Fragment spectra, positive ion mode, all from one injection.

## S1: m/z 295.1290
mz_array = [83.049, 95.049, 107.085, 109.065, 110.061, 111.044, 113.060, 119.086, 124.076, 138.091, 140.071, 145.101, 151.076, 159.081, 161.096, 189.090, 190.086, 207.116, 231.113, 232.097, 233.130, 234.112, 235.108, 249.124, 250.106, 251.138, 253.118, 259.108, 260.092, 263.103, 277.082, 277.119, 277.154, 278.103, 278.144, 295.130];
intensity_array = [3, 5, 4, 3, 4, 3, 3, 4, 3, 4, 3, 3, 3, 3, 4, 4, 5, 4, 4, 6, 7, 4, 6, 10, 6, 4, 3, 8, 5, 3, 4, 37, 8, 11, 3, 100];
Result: Composition C14H19N2O5+; not identified further. It comes off at 2.1 min.
Peak assignments: m/z 83.049 C5H7O+; m/z 95.049 C6H7O+; m/z 107.085 C8H11+; m/z 109.065 C7H9O+; m/z 110.061 C6H8NO+; m/z 111.044 C6H7O2+; m/z 113.060 C6H9O2+; m/z 119.086 C9H11+; m/z 124.076 C7H10NO+; m/z 138.091 C8H12NO+; m/z 140.071 C7H10NO2+; m/z 145.101 C11H13+; m/z 151.076 C9H11O2+; m/z 159.081 C11H11O+; m/z 161.096 C11H13O+; m/z 190.086 C11H12NO2+; m/z 231.113 C13H15N2O2+ (CH2O2 + H2O lost); m/z 232.097 C13H14NO3+ (CH5NO2 lost); m/z 233.130 C13H17N2O2+ (CH2O3 lost); m/z 234.112 C13H16NO3+ (CH3NO2 lost); m/z 235.108 C12H15N2O3+ (C2H4O2 lost); m/z 249.124 C13H17N2O3+ (CH2O2 lost); m/z 251.138 C13H19N2O3+ (CO2 lost); m/z 253.118 C12H17N2O4+ (C2H2O lost); m/z 259.108 C14H15N2O3+ (2 H2O lost); m/z 260.092 C14H14NO4+ (H2O + NH3 lost); m/z 263.103 C13H15N2O4+ (CH4O lost); m/z 277.119 C14H17N2O4+ (H2O lost); m/z 278.103 C14H16NO5+ (NH3 lost); m/z 295.130 C14H19N2O5+ (precursor)

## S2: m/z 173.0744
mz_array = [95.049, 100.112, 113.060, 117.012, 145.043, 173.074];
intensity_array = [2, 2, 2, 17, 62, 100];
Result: Likely formula C7H12N2OS ([M+H]+, ion C7H13N2OS+). It comes off at 2.1 min.
Peak assignments: m/z 117.012 C3H5N2OS+ (C4H8 lost); m/z 145.043 C5H9N2OS+ (C2H4 lost); m/z 173.074 C7H13N2OS+ (precursor)

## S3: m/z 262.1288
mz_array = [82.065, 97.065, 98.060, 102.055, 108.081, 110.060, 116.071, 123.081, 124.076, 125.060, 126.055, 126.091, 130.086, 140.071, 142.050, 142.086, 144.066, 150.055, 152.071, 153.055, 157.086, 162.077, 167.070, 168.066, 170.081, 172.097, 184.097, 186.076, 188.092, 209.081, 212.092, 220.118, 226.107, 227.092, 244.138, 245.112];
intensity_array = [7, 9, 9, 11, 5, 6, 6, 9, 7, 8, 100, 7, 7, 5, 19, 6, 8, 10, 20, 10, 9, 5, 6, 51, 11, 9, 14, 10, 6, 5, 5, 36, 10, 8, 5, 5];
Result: Composition C11H20NO6+; not identified further. It comes off at 2.1 min.
Peak assignments: m/z 82.065 C5H8N+; m/z 97.065 C6H9O+; m/z 98.060 C5H8NO+; m/z 102.055 C4H8NO2+; m/z 108.081 C7H10N+; m/z 110.060 C6H8NO+; m/z 116.071 C5H10NO2+; m/z 123.081 C8H11O+; m/z 124.076 C7H10NO+; m/z 125.060 C7H9O2+; m/z 126.055 C6H8NO2+; m/z 126.091 C7H12NO+; m/z 130.086 C6H12NO2+; m/z 140.071 C7H10NO2+; m/z 142.050 C6H8NO3+; m/z 142.086 C7H12NO2+; m/z 144.066 C6H10NO3+; m/z 150.055 C8H8NO2+; m/z 152.071 C8H10NO2+; m/z 153.055 C8H9O3+; m/z 157.086 C8H13O3+; m/z 162.077 C6H12NO4+; m/z 167.070 C9H11O3+ (C2H9NO3 lost); m/z 168.066 C8H10NO3+ (C3H10O3 lost); m/z 170.081 C8H12NO3+ (C3H8O3 lost); m/z 172.097 C8H14NO3+ (C3H6O3 lost); m/z 184.097 C9H14NO3+ (C2H6O3 lost); m/z 186.076 C8H12NO4+ (C3H8O2 lost); m/z 188.092 C8H14NO4+ (C3H6O2 lost); m/z 209.081 C11H13O4+ (2 H2O + NH3 lost); m/z 212.092 C10H14NO4+ (CH6O2 lost); m/z 220.118 C9H18NO5+ (C2H2O lost); m/z 226.107 C11H16NO4+ (2 H2O lost); m/z 227.092 C11H15O5+ (H2O + NH3 lost)

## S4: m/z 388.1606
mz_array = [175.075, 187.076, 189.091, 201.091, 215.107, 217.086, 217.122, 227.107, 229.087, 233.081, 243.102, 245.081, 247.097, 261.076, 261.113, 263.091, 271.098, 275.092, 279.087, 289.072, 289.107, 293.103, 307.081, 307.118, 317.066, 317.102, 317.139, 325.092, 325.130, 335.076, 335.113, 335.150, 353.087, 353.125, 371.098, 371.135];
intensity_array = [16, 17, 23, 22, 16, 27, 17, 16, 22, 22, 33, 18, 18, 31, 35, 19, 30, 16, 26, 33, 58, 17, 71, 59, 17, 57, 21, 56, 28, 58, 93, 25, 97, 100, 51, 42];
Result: Likely formula C17H22O9 ([M+NH4]+, ion C17H26NO9+). It comes off at 2.1 min.
Peak assignments: m/z 175.075 C11H11O2+; m/z 187.076 C12H11O2+; m/z 189.091 C12H13O2+; m/z 201.091 C13H13O2+; m/z 215.107 C14H15O2+; m/z 217.122 C14H17O2+; m/z 227.107 C15H15O2+; m/z 229.087 C14H13O3+; m/z 243.102 C15H15O3+; m/z 245.081 C14H13O4+; m/z 247.097 C14H15O4+; m/z 261.076 C14H13O5+; m/z 261.113 C15H17O4+; m/z 263.091 C14H15O5+; m/z 271.098 C16H15O4+; m/z 275.092 C15H15O5+; m/z 279.087 C14H15O6+; m/z 289.072 C15H13O6+ (C2H13NO3 lost); m/z 289.107 C16H17O5+ (CH9NO4 lost); m/z 293.103 C15H17O6+ (C2H9NO3 lost); m/z 307.081 C15H15O7+ (C2H11NO2 lost); m/z 307.118 C16H19O6+ (CH7NO3 lost); m/z 317.102 C17H17O6+ (H9NO3 lost); m/z 325.092 C15H17O8+ (C2H9NO lost); m/z 325.130 C16H21O7+ (CH5NO2 lost); m/z 335.113 C17H19O7+ (2 H2O + NH3 lost); m/z 353.125 C17H21O8+ (H2O + NH3 lost); m/z 371.135 C17H23O9+ (NH3 lost)

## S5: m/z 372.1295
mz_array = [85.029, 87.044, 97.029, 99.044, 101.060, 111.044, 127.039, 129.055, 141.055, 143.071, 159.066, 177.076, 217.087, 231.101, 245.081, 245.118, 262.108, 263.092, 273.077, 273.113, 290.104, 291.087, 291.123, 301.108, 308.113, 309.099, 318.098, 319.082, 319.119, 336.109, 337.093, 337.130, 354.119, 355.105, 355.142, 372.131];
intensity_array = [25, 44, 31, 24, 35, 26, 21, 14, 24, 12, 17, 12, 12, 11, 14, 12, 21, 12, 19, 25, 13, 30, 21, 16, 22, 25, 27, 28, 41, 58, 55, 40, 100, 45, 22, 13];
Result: Composition C16H22NO9+; not identified further. It comes off at 2.2 min.
Peak assignments: m/z 85.029 C4H5O2+; m/z 87.044 C4H7O2+; m/z 97.029 C5H5O2+; m/z 99.044 C5H7O2+; m/z 101.060 C5H9O2+; m/z 111.044 C6H7O2+; m/z 127.039 C6H7O3+; m/z 129.055 C6H9O3+; m/z 141.055 C7H9O3+; m/z 143.071 C7H11O3+; m/z 159.066 C7H11O4+; m/z 177.076 C7H13O5+; m/z 217.087 C13H13O3+; m/z 231.101 C14H15O3+; m/z 245.081 C14H13O4+; m/z 245.118 C15H17O3+; m/z 262.108 C14H16NO4+; m/z 263.092 C14H15O5+; m/z 273.077 C15H13O5+ (CH9NO4 lost); m/z 290.104 C15H16NO5+ (CH6O4 lost); m/z 291.087 C15H15O6+ (CH7NO3 lost); m/z 308.113 C15H18NO6+ (CH2O2 + H2O lost); m/z 309.099 C15H17O7+ (CH5NO2 lost); m/z 318.098 C16H16NO6+ (3 H2O lost); m/z 319.082 C16H15O7+ (2 H2O + NH3 lost); m/z 336.109 C16H18NO7+ (2 H2O lost); m/z 337.093 C16H17O8+ (H2O + NH3 lost); m/z 354.119 C16H20NO8+ (H2O lost); m/z 372.131 C16H22NO9+ (precursor)

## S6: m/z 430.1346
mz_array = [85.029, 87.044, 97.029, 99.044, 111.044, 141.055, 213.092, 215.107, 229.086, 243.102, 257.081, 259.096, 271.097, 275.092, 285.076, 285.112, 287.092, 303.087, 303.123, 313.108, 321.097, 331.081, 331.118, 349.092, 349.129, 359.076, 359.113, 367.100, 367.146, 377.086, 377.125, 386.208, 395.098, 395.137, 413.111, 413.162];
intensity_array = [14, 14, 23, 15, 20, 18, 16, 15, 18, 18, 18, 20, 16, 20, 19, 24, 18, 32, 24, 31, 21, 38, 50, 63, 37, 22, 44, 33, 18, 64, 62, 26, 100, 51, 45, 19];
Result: Likely formula C18H20O11 ([M+NH4]+, ion C18H24NO11+). It comes off at 2.2 min.
Peak assignments: m/z 85.029 C4H5O2+; m/z 87.044 C4H7O2+; m/z 97.029 C5H5O2+; m/z 99.044 C5H7O2+; m/z 111.044 C6H7O2+; m/z 141.055 C7H9O3+; m/z 213.092 C14H13O2+; m/z 215.107 C14H15O2+; m/z 229.086 C14H13O3+; m/z 243.102 C15H15O3+; m/z 257.081 C15H13O4+; m/z 259.096 C15H15O4+; m/z 271.097 C16H15O4+; m/z 275.092 C15H15O5+; m/z 285.076 C16H13O5+; m/z 285.112 C17H17O4+; m/z 287.092 C16H15O5+; m/z 303.087 C16H15O6+; m/z 303.123 C17H19O5+; m/z 321.097 C16H17O7+; m/z 331.081 C17H15O7+ (CH9NO4 lost); m/z 349.092 C17H17O8+ (CH7NO3 lost); m/z 359.076 C18H15O8+ (H9NO3 lost); m/z 377.086 C18H17O9+ (2 H2O + NH3 lost); m/z 395.098 C18H19O10+ (H2O + NH3 lost)

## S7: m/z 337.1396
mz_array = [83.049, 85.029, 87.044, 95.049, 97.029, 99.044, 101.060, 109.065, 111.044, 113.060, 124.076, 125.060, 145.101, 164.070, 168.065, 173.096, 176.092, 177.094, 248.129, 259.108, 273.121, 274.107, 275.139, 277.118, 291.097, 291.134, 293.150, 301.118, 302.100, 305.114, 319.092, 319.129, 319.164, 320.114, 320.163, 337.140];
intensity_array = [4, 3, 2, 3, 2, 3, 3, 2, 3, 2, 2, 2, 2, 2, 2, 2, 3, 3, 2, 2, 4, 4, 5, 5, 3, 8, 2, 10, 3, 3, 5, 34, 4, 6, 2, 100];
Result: Likely formula C16H20N2O6 ([M+H]+, ion C16H21N2O6+). It comes off at 2.2 min.
Peak assignments: m/z 83.049 C5H7O+; m/z 85.029 C4H5O2+; m/z 87.044 C4H7O2+; m/z 95.049 C6H7O+; m/z 97.029 C5H5O2+; m/z 99.044 C5H7O2+; m/z 101.060 C5H9O2+; m/z 109.065 C7H9O+; m/z 111.044 C6H7O2+; m/z 113.060 C6H9O2+; m/z 124.076 C7H10NO+; m/z 125.060 C7H9O2+; m/z 145.101 C11H13+; m/z 164.070 C9H10NO2+; m/z 168.065 C8H10NO3+; m/z 173.096 C12H13O+; m/z 176.092 C7H14NO4+; m/z 248.129 C14H18NO3+ (C2H3NO3 lost); m/z 259.108 C14H15N2O3+ (C2H6O3 lost); m/z 273.121 C12H19NO6+•; m/z 274.107 C15H16NO4+ (CH5NO2 lost); m/z 275.139 C15H19N2O3+ (CH2O3 lost); m/z 277.118 C14H17N2O4+ (C2H4O2 lost); m/z 291.097 C14H15N2O5+ (C2H6O lost); m/z 291.134 C15H19N2O4+ (CH2O2 lost); m/z 293.150 C15H21N2O4+ (CO2 lost); m/z 301.118 C16H17N2O4+ (2 H2O lost); m/z 305.114 C15H17N2O5+ (CH4O lost); m/z 319.129 C16H19N2O5+ (H2O lost); m/z 320.114 C16H18NO6+ (NH3 lost); m/z 337.140 C16H21N2O6+ (precursor)

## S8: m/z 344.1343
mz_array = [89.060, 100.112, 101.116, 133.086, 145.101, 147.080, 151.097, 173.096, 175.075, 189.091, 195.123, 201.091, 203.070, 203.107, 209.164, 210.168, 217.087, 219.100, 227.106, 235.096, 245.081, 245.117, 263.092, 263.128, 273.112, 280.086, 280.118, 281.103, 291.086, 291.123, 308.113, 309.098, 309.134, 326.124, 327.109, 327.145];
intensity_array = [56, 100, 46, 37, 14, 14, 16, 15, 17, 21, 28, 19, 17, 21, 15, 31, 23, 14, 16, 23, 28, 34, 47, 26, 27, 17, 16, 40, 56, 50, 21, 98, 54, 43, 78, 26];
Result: Composition C15H22NO8+; not identified further. It comes off at 2.2 min.
Peak assignments: m/z 89.060 C4H9O2+; m/z 133.086 C6H13O3+; m/z 145.101 C11H13+; m/z 147.080 C10H11O+; m/z 151.097 C6H15O4+; m/z 173.096 C12H13O+; m/z 175.075 C11H11O2+; m/z 189.091 C12H13O2+; m/z 201.091 C13H13O2+; m/z 203.070 C12H11O3+; m/z 203.107 C13H15O2+; m/z 217.087 C13H13O3+; m/z 235.096 C13H15O4+; m/z 245.081 C14H13O4+ (CH9NO4 lost); m/z 263.092 C14H15O5+ (CH7NO3 lost); m/z 280.118 C14H18NO5+ (CH2O2 + H2O lost); m/z 281.103 C14H17O6+ (CH5NO2 lost); m/z 291.086 C15H15O6+ (2 H2O + NH3 lost); m/z 308.113 C15H18NO6+ (2 H2O lost); m/z 309.098 C15H17O7+ (H2O + NH3 lost); m/z 326.124 C15H20NO7+ (H2O lost); m/z 327.109 C15H19O8+ (NH3 lost)

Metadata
Source given for the study: environmental samples
MS platform: Q Exactive
Study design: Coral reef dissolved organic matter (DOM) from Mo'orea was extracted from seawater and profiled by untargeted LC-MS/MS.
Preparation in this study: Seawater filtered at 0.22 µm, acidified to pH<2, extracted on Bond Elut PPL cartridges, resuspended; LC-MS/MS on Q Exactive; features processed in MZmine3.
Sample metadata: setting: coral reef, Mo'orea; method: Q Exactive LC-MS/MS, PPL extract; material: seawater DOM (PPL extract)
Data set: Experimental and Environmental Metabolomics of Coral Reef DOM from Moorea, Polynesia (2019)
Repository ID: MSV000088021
